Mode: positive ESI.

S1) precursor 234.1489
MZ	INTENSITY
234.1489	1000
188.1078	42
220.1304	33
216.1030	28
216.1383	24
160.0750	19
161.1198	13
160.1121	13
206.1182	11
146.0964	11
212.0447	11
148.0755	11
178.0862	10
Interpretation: Ion formula C14H20NO2+; adduct and structure open. Confidence 0.98. Eluted at 1.6 min.
Peak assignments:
- m/z 146.0964 C10H12N+
- m/z 148.0755 C9H10NO+
- m/z 160.1121 C11H14N+
- m/z 161.1198 C11H15N+•
- m/z 178.0862 C10H12NO2+
- m/z 188.1078 C12H14NO+
- m/z 206.1182 C12H16NO2+
- m/z 216.1383 C14H18NO+
- m/z 234.1489 C14H20NO2+ precursor

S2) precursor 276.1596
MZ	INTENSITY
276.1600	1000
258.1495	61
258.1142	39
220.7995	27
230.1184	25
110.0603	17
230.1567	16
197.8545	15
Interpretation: Ion formula C16H22NO3+; adduct and structure open. Confidence 0.95. Eluted at 1.6 min.
Peak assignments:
- m/z 110.0603 C6H8NO+
- m/z 230.1184 C14H16NO2+
- m/z 258.1495 C16H20NO2+
- m/z 276.1600 C16H22NO3+ precursor
Possible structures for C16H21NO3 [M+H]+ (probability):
- Annotine, CC12CC34C5CCCN3CC=CC4(O)C1CC5OC2=O: 0.42
- not listed: 0.58

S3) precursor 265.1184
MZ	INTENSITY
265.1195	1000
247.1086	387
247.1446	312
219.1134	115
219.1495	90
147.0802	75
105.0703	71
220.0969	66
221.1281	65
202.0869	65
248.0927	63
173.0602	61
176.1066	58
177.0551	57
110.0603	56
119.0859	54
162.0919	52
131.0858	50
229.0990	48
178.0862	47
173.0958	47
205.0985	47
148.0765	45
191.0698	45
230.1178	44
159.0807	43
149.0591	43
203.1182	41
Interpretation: Ion formula C13H17N2O4+; adduct and structure open. Confidence 0.99. Eluted at 1.7 min.
Peak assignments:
- m/z 105.0703 C8H9+
- m/z 110.0603 C6H8NO+
- m/z 119.0859 C9H11+
- m/z 131.0858 C10H11+
- m/z 147.0802 C10H11O+
- m/z 148.0765 C9H10NO+
- m/z 159.0807 C11H11O+
- m/z 162.0919 C10H12NO+
- m/z 173.0602 C11H9O2+
- m/z 173.0958 C12H13O+
- m/z 176.1066 C11H14NO+
- m/z 177.0551 C10H9O3+
- m/z 178.0862 C10H12NO2+
- m/z 202.0869 C12H12NO2+
- m/z 203.1182 C12H15N2O+
- m/z 205.0985 C11H13N2O2+
- m/z 219.1134 C12H15N2O2+
- m/z 220.0969 C12H14NO3+
- m/z 247.1086 C13H15N2O3+
- m/z 248.0927 C13H14NO4+
- m/z 265.1195 C13H17N2O4+ precursor

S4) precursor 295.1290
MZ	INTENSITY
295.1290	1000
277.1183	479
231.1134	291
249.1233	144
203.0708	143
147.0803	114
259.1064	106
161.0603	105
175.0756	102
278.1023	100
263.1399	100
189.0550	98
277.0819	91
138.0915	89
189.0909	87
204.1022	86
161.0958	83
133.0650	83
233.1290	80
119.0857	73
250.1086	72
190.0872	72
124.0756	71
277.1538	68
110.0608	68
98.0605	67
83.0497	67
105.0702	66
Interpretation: Ion formula C14H19N2O5+; adduct and structure open. Confidence 0.99. Eluted at 1.7 min.
Peak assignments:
- m/z 83.0497 C5H7O+
- m/z 98.0605 C5H8NO+
- m/z 105.0702 C8H9+
- m/z 110.0608 C6H8NO+
- m/z 119.0857 C9H11+
- m/z 124.0756 C7H10NO+
- m/z 133.0650 C9H9O+
- m/z 138.0915 C8H12NO+
- m/z 147.0803 C10H11O+
- m/z 161.0603 C10H9O2+
- m/z 161.0958 C11H13O+
- m/z 175.0756 C11H11O2+
- m/z 189.0550 C11H9O3+
- m/z 189.0909 C12H13O2+
- m/z 190.0872 C11H12NO2+
- m/z 203.0708 C12H11O3+
- m/z 204.1022 C12H14NO2+
- m/z 231.1134 C13H15N2O2+
- m/z 233.1290 C13H17N2O2+
- m/z 249.1233 C13H17N2O3+
- m/z 250.1086 C13H16NO4+
- m/z 277.1183 C14H17N2O4+
- m/z 278.1023 C14H16NO5+
- m/z 295.1290 C14H19N2O5+ precursor

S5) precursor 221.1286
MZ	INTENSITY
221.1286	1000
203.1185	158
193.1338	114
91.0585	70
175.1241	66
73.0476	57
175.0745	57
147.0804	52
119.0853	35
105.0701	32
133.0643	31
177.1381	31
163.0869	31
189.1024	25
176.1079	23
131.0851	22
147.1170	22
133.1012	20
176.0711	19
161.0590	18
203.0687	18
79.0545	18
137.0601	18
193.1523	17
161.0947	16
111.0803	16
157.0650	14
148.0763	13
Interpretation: Ion formula C12H17N2O2+; adduct and structure open. Confidence 0.98. Eluted at 1.7 min.
Peak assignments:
- m/z 79.0545 C6H7+
- m/z 105.0701 C8H9+
- m/z 111.0803 C7H11O+
- m/z 119.0853 C9H11+
- m/z 131.0851 C10H11+
- m/z 133.0643 C9H9O+
- m/z 133.1012 C10H13+
- m/z 137.0601 C8H9O2+
- m/z 147.0804 C10H11O+
- m/z 147.1170 C11H15+
- m/z 148.0763 C9H10NO+
- m/z 157.0650 C11H9O+
- m/z 163.0869 C9H11N2O+
- m/z 175.1241 C11H15N2+
- m/z 176.0711 C10H10NO2+
- m/z 176.1079 C11H14NO+
- m/z 189.1024 C11H13N2O+
- m/z 193.1338 C11H17N2O+
- m/z 203.1185 C12H15N2O+
- m/z 221.1286 C12H17N2O2+ precursor

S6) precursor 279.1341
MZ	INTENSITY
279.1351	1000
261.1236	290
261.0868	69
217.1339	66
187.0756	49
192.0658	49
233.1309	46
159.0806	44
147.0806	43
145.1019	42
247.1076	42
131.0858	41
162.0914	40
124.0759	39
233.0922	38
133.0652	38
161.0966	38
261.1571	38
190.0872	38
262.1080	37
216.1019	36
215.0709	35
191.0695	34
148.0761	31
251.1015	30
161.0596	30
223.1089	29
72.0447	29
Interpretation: Tentative composition C14H19N2O4+. Confidence 0.60. Eluted at 1.8 min.
Peak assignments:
- m/z 72.0447 C3H6NO+
- m/z 124.0759 C7H10NO+
- m/z 131.0858 C10H11+
- m/z 133.0652 C9H9O+
- m/z 145.1019 C11H13+
- m/z 147.0806 C10H11O+
- m/z 148.0761 C9H10NO+
- m/z 159.0806 C11H11O+
- m/z 161.0596 C10H9O2+
- m/z 161.0966 C11H13O+
- m/z 162.0914 C10H12NO+
- m/z 187.0756 C12H11O2+
- m/z 190.0872 C11H12NO2+
- m/z 192.0658 C10H10NO3+
- m/z 215.0709 C13H11O3+
- m/z 216.1019 C13H14NO2+
- m/z 217.1339 C13H17N2O+
- m/z 223.1089 C11H15N2O3+
- m/z 233.0922 C12H13N2O3+
- m/z 247.1076 C13H15N2O3+
- m/z 261.1236 C14H17N2O3+
- m/z 262.1080 C14H16NO4+
- m/z 279.1351 C14H19N2O4+ precursor

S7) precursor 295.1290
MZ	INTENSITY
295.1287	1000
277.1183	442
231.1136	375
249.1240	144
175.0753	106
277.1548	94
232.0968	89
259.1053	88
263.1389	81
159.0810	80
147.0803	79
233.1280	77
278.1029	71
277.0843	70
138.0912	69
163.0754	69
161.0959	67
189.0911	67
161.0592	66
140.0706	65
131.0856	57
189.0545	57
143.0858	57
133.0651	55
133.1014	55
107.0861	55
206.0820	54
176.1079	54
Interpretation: Ion formula C14H19N2O5+; adduct and structure open. Confidence 1.00. Eluted at 1.8 min.
Peak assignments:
- m/z 107.0861 C8H11+
- m/z 131.0856 C10H11+
- m/z 133.0651 C9H9O+
- m/z 133.1014 C10H13+
- m/z 138.0912 C8H12NO+
- m/z 140.0706 C7H10NO2+
- m/z 143.0858 C11H11+
- m/z 147.0803 C10H11O+
- m/z 159.0810 C11H11O+
- m/z 161.0592 C10H9O2+
- m/z 161.0959 C11H13O+
- m/z 163.0754 C10H11O2+
- m/z 175.0753 C11H11O2+
- m/z 176.1079 C11H14NO+
- m/z 189.0545 C11H9O3+
- m/z 189.0911 C12H13O2+
- m/z 206.0820 C11H12NO3+
- m/z 231.1136 C13H15N2O2+
- m/z 232.0968 C13H14NO3+
- m/z 249.1240 C13H17N2O3+
- m/z 277.1183 C14H17N2O4+
- m/z 278.1029 C14H16NO5+
- m/z 295.1287 C14H19N2O5+ precursor

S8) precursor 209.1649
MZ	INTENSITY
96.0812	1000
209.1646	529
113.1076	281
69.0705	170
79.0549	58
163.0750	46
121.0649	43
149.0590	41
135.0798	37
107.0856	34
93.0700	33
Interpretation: Ion formula C12H21N2O+; adduct and structure open. Confidence 0.99. Eluted at 1.9 min.
Peak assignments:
- m/z 69.0705 C5H9+
- m/z 79.0549 C6H7+
- m/z 96.0812 C6H10N+
- m/z 113.1076 C6H13N2+
- m/z 121.0649 C8H9O+
- m/z 209.1646 C12H21N2O+ precursor
Possible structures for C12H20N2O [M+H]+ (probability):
- 1-(3,4,5,6-tetrahydro-2H-azepin-7-yl)azepan-2-one, O=C1CCCCCN1C1=NCCCCC1: 0.12
- not listed: 0.88

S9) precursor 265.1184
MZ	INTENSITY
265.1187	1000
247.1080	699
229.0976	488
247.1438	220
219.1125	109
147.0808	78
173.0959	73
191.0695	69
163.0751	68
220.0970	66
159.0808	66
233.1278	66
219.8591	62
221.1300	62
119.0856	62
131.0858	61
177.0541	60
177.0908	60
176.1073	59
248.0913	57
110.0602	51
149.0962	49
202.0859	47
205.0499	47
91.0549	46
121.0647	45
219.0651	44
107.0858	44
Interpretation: Ion formula C13H17N2O4+; adduct and structure open. Confidence 0.99. Eluted at 1.9 min.
Peak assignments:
- m/z 91.0549 C7H7+
- m/z 107.0858 C8H11+
- m/z 110.0602 C6H8NO+
- m/z 119.0856 C9H11+
- m/z 121.0647 C8H9O+
- m/z 131.0858 C10H11+
- m/z 147.0808 C10H11O+
- m/z 149.0962 C10H13O+
- m/z 159.0808 C11H11O+
- m/z 163.0751 C10H11O2+
- m/z 173.0959 C12H13O+
- m/z 176.1073 C11H14NO+
- m/z 177.0908 C11H13O2+
- m/z 202.0859 C12H12NO2+
- m/z 205.0499 C11H9O4+
- m/z 219.0651 C12H11O4+
- m/z 219.1125 C12H15N2O2+
- m/z 220.0970 C12H14NO3+
- m/z 221.1300 C12H17N2O2+
- m/z 229.0976 C13H13N2O2+
- m/z 247.1080 C13H15N2O3+
- m/z 265.1187 C13H17N2O4+ precursor

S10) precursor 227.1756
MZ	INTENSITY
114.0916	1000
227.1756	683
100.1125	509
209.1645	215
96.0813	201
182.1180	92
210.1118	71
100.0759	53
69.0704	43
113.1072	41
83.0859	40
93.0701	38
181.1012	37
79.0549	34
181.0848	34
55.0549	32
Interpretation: Ion formula C12H23N2O2+; adduct and structure open. Confidence 0.99. Eluted at 2.0 min.
Peak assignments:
- m/z 69.0704 C5H9+
- m/z 96.0813 C6H10N+
- m/z 100.0759 C5H10NO+
- m/z 100.1125 C6H14N+
- m/z 113.1072 C6H13N2+
- m/z 114.0916 C6H12NO+
- m/z 182.1180 C10H16NO2+
- m/z 209.1645 C12H21N2O+
- m/z 227.1756 C12H23N2O2+ precursor

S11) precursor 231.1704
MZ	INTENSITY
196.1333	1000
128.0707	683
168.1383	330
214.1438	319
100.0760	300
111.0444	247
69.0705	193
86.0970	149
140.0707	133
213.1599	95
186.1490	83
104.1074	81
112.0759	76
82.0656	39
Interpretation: Ion formula C11H23N2O3+; adduct and structure open. Likely class: Fatty Acyls. Confidence 1.00. Eluted at 2.0 min.
Peak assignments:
- m/z 69.0705 C5H9+
- m/z 86.0970 C5H12N+
- m/z 100.0760 C5H10NO+
- m/z 104.1074 C5H14NO+
- m/z 111.0444 C6H7O2+
- m/z 112.0759 C6H10NO+
- m/z 128.0707 C6H10NO2+
- m/z 168.1383 C10H18NO+
- m/z 186.1490 C10H20NO2+
- m/z 196.1333 C11H18NO2+
- m/z 213.1599 C11H21N2O2+
- m/z 214.1438 C11H20NO3+
Possible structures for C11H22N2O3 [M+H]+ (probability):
- NC(=O)CCCCC(=O)NCCCCCO (in silico): 0.14
- not listed: 0.86

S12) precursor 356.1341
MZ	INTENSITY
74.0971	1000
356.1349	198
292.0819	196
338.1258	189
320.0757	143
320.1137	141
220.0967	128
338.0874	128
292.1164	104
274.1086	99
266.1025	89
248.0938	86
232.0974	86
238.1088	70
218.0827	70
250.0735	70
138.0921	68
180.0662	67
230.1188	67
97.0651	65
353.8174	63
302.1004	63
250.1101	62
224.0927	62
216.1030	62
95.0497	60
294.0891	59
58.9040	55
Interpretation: Ion formula C16H22NO8+; adduct and structure open. Confidence 0.94. Eluted at 2.0 min.
Peak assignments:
- m/z 74.0971 C4H12N+
- m/z 95.0497 C6H7O+
- m/z 97.0651 C6H9O+
- m/z 138.0921 C8H12NO+
- m/z 180.0662 C9H10NO3+
- m/z 216.1030 C13H14NO2+
- m/z 218.0827 C12H12NO3+
- m/z 220.0967 C12H14NO3+
- m/z 224.0927 C11H14NO4+
- m/z 230.1188 C14H16NO2+
- m/z 232.0974 C13H14NO3+
- m/z 238.1088 C12H16NO4+
- m/z 266.1025 C13H16NO5+
- m/z 274.1086 C15H16NO4+
- m/z 292.0819 C14H14NO6+
- m/z 320.1137 C16H18NO6+
- m/z 356.1349 C16H22NO8+ precursor

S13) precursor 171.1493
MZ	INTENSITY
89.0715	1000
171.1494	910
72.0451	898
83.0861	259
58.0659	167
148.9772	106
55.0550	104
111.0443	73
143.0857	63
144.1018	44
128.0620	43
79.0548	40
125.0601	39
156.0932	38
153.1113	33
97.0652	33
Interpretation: Ion C9H19N2O+, likely [M+H]+ of C9H18N2O; structure open. Confidence 0.95. Eluted at 2.0 min.
Peak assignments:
- m/z 55.0550 C4H7+
- m/z 58.0659 C3H8N+
- m/z 72.0451 C3H6NO+
- m/z 83.0861 C6H11+
- m/z 89.0715 C3H9N2O+
- m/z 171.1494 C9H19N2O+ precursor
Possible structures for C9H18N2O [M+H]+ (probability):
- 3-Cyclohexyl-1,1-dimethylurea, CN(C)C(=O)NC1CCCCC1: 0.44
- not listed: 0.56

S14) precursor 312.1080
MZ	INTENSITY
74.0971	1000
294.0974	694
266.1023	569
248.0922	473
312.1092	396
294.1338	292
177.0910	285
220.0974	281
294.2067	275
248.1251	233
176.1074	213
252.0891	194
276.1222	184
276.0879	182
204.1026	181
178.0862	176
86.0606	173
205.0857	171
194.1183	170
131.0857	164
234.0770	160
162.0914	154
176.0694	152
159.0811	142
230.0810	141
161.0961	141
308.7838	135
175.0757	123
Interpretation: Ion C14H18NO7+, likely [M+H]+ of C14H17NO7; structure open. Confidence 0.82. Eluted at 2.1 min.
Peak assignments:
- m/z 74.0971 C4H12N+
- m/z 86.0606 C4H8NO+
- m/z 131.0857 C10H11+
- m/z 159.0811 C11H11O+
- m/z 161.0961 C11H13O+
- m/z 162.0914 C10H12NO+
- m/z 175.0757 C11H11O2+
- m/z 176.1074 C11H14NO+
- m/z 177.0910 C11H13O2+
- m/z 178.0862 C10H12NO2+
- m/z 194.1183 C11H16NO2+
- m/z 204.1026 C12H14NO2+
- m/z 205.0857 C12H13O3+
- m/z 220.0974 C12H14NO3+
- m/z 230.0810 C13H12NO3+
- m/z 234.0770 C12H12NO4+
- m/z 248.0922 C13H14NO4+
- m/z 266.1023 C13H16NO5+
- m/z 276.0879 C14H14NO5+
- m/z 294.0974 C14H16NO6+
- m/z 312.1092 C14H18NO7+ precursor

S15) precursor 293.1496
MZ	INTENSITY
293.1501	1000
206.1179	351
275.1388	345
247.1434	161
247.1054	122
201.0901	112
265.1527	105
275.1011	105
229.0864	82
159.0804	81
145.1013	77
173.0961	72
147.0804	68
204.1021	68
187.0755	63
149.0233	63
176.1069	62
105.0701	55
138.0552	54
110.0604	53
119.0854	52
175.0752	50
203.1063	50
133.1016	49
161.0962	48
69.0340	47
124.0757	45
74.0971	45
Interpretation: Ion formula C15H21N2O4+; adduct and structure open. Confidence 0.94. Eluted at 2.1 min.
Peak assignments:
- m/z 69.0340 C4H5O+
- m/z 74.0971 C4H12N+
- m/z 105.0701 C8H9+
- m/z 110.0604 C6H8NO+
- m/z 119.0854 C9H11+
- m/z 124.0757 C7H10NO+
- m/z 133.1016 C10H13+
- m/z 138.0552 C7H8NO2+
- m/z 145.1013 C11H13+
- m/z 147.0804 C10H11O+
- m/z 149.0233 C8H5O3+
- m/z 159.0804 C11H11O+
- m/z 161.0962 C11H13O+
- m/z 173.0961 C12H13O+
- m/z 175.0752 C11H11O2+
- m/z 176.1069 C11H14NO+
- m/z 187.0755 C12H11O2+
- m/z 203.1063 C13H15O2+
- m/z 204.1021 C12H14NO2+
- m/z 206.1179 C12H16NO2+
- m/z 229.0864 C14H13O3+
- m/z 293.1501 C15H21N2O4+ precursor
Possible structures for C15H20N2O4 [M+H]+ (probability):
- Epiderstatin, CC1CC(C)C(O)=NC1=CC(=O)CC1CC(=O)N=C(O)C1: 0.28
- not listed: 0.72

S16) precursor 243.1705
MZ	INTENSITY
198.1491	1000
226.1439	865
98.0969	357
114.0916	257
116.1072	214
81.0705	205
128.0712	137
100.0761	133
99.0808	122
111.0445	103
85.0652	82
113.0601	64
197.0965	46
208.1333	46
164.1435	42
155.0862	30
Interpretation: Ion formula C12H23N2O3+; adduct and structure open. Confidence 1.00. Eluted at 2.2 min.
Peak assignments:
- m/z 81.0705 C6H9+
- m/z 85.0652 C5H9O+
- m/z 98.0969 C6H12N+
- m/z 99.0808 C6H11O+
- m/z 100.0761 C5H10NO+
- m/z 111.0445 C6H7O2+
- m/z 113.0601 C6H9O2+
- m/z 114.0916 C6H12NO+
- m/z 116.1072 C6H14NO+
- m/z 128.0712 C6H10NO2+
- m/z 164.1435 C11H18N+
- m/z 198.1491 C11H20NO2+
- m/z 208.1333 C12H18NO2+
- m/z 226.1439 C12H20NO3+

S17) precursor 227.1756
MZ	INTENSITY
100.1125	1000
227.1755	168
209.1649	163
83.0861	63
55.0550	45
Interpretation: Ion formula C12H23N2O2+; adduct and structure open. Confidence 1.00. Eluted at 2.2 min.
Peak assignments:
- m/z 55.0550 C4H7+
- m/z 83.0861 C6H11+
- m/z 100.1125 C6H14N+
- m/z 209.1649 C12H21N2O+
- m/z 227.1755 C12H23N2O2+ precursor

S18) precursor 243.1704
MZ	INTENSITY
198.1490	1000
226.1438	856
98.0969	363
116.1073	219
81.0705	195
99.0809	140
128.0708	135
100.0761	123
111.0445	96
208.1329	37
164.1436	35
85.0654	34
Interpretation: Ion formula C12H23N2O3+; adduct and structure open. Confidence 1.00. Eluted at 2.2 min.
Peak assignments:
- m/z 81.0705 C6H9+
- m/z 98.0969 C6H12N+
- m/z 99.0809 C6H11O+
- m/z 100.0761 C5H10NO+
- m/z 111.0445 C6H7O2+
- m/z 116.1073 C6H14NO+
- m/z 128.0708 C6H10NO2+
- m/z 198.1490 C11H20NO2+
- m/z 226.1438 C12H20NO3+

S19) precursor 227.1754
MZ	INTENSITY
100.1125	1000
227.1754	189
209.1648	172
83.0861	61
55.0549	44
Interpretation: Ion formula C12H23N2O2+; adduct and structure open. Confidence 1.00. Eluted at 2.3 min.
Peak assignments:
- m/z 55.0549 C4H7+
- m/z 83.0861 C6H11+
- m/z 100.1125 C6H14N+
- m/z 209.1648 C12H21N2O+
- m/z 227.1754 C12H23N2O2+ precursor

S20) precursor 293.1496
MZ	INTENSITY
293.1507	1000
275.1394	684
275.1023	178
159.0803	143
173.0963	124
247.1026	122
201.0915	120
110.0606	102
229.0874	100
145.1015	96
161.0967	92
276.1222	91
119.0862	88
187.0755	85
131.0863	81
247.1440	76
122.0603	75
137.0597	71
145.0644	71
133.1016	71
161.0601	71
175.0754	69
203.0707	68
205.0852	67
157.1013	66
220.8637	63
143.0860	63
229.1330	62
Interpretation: Ion formula C15H21N2O4+; adduct and structure open. Confidence 0.95. Eluted at 2.3 min.
Peak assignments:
- m/z 110.0606 C6H8NO+
- m/z 119.0862 C9H11+
- m/z 122.0603 C7H8NO+
- m/z 131.0863 C10H11+
- m/z 133.1016 C10H13+
- m/z 137.0597 C8H9O2+
- m/z 143.0860 C11H11+
- m/z 145.0644 C10H9O+
- m/z 145.1015 C11H13+
- m/z 157.1013 C12H13+
- m/z 159.0803 C11H11O+
- m/z 161.0601 C10H9O2+
- m/z 161.0967 C11H13O+
- m/z 173.0963 C12H13O+
- m/z 175.0754 C11H11O2+
- m/z 187.0755 C12H11O2+
- m/z 201.0915 C13H13O2+
- m/z 203.0707 C12H11O3+
- m/z 229.0874 C14H13O3+
- m/z 247.1440 C14H19N2O2+
- m/z 275.1394 C15H19N2O3+
- m/z 293.1507 C15H21N2O4+ precursor
Possible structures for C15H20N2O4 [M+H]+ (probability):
- Epiderstatin, CC1CC(C)C(O)=NC1=CC(=O)CC1CC(=O)N=C(O)C1: 0.19
- CC12C(=O)N3CCCN4C(=O)C1(C)C1(C)C4(O)OC3C21C: 0.03
- not listed: 0.78

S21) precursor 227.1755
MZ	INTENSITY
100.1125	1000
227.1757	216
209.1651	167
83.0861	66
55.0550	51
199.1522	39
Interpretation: Ion formula C12H23N2O2+; adduct and structure open. Confidence 1.00. Eluted at 2.4 min.
Peak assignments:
- m/z 55.0550 C4H7+
- m/z 83.0861 C6H11+
- m/z 100.1125 C6H14N+
- m/z 209.1651 C12H21N2O+
- m/z 227.1757 C12H23N2O2+ precursor

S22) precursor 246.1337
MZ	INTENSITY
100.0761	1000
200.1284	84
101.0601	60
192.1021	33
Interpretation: Ion C11H20NO5+, likely [M+H]+ of C11H19NO5; structure open. Confidence 1.00. Eluted at 2.4 min.
Peak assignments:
- m/z 100.0761 C5H10NO+
- m/z 101.0601 C5H9O2+
- m/z 200.1284 C10H18NO3+
Possible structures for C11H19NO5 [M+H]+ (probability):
- O=C(O)CCCCNC(=O)CCCCC(=O)O (in silico): 0.15
- 6-[(3-hydroxyoxolan-3-yl)methylamino]-6-oxohexanoic acid, O=C(O)CCCCC(=O)NCC1(O)CCOC1: 0.03
- not listed: 0.82

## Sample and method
Source given for the study: environmental samples
Acquired on: Q Exactive HF
Preparation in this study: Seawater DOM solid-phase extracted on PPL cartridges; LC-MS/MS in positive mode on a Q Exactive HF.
Run details: setting: incubation experiment E2; material: seawater dissolved organic matter; method: LC-MS/MS positive mode, Q Exactive HF; extract: PPL solid-phase extraction
Project: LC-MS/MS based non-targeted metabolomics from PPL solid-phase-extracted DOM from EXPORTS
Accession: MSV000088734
